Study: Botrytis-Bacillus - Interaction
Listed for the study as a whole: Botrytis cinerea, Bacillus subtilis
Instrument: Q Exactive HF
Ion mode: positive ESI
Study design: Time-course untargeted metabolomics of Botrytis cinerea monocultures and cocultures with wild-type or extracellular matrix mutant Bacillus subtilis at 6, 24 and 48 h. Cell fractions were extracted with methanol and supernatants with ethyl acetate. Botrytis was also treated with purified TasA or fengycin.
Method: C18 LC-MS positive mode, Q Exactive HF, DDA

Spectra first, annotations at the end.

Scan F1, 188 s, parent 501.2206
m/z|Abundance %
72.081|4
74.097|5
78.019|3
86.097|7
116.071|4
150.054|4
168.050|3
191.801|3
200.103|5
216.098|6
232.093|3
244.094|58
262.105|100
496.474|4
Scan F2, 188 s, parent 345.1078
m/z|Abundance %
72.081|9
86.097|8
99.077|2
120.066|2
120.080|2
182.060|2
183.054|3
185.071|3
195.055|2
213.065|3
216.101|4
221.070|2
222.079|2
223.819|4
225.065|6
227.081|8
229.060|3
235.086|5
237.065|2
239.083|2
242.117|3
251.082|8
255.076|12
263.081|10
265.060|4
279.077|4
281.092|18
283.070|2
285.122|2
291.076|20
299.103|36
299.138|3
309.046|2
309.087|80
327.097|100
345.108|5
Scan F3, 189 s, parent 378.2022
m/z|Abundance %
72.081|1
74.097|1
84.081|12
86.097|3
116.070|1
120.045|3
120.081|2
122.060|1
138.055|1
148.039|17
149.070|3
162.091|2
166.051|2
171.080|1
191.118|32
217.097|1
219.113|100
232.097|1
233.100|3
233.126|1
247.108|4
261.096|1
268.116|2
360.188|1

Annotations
F1 (501.2206): Ion formula C24H34N2NaO8+; adduct and structure open.
Peaks: 74.097: C4H12N+; 86.097: C5H12N+; 244.094: C12H15NNaO3+; 262.105: C12H17NNaO4+
F2 (345.1078): Ion C17H17N2O6+, likely [M+H]+ of C17H16N2O6; structure open.
Candidates for C17H16N2O6 [M+H]+, with the chance of each: O=C(O)c1cc2c([nH]c3ccccc32)c(C(=O)CC(O)C(O)CO)n1 (in silico), p=0.11; O=Cc1cc2c([nH]c3ccccc32)c(C(=O)C(O)C(O)C(O)CO)n1 (in silico), p=0.03; not listed, p=0.86
Peaks: 72.081: C4H10N+; 227.081: C13H11N2O2+; 235.086: C15H11N2O+; 251.082: C15H11N2O2+ loss of C2H6O4; 255.076: C14H11N2O3+ loss of C3H6O3; 263.081: C16H11N2O2+ loss of CH6O4; 279.077: C16H11N2O3+ loss of CH6O3; 281.092: C16H13N2O3+ loss of CH2O2 + H2O; 291.076: C17H11N2O3+ loss of 3 H2O; 299.103: C16H15N2O4+ loss of CH2O2; 309.087: C17H13N2O4+ loss of 2 H2O; 327.097: C17H15N2O5+ loss of H2O; 345.108: C17H17N2O6+ (precursor)
F3 (378.2022): Ion C19H28N3O5+, likely [M+H]+ of C19H27N3O5; structure open.
Peaks: 84.081: C5H10N+; 148.039: C8H6NO2+; 191.118: C11H15N2O+; 219.113: C12H15N2O2+; 247.108: C13H15N2O3+
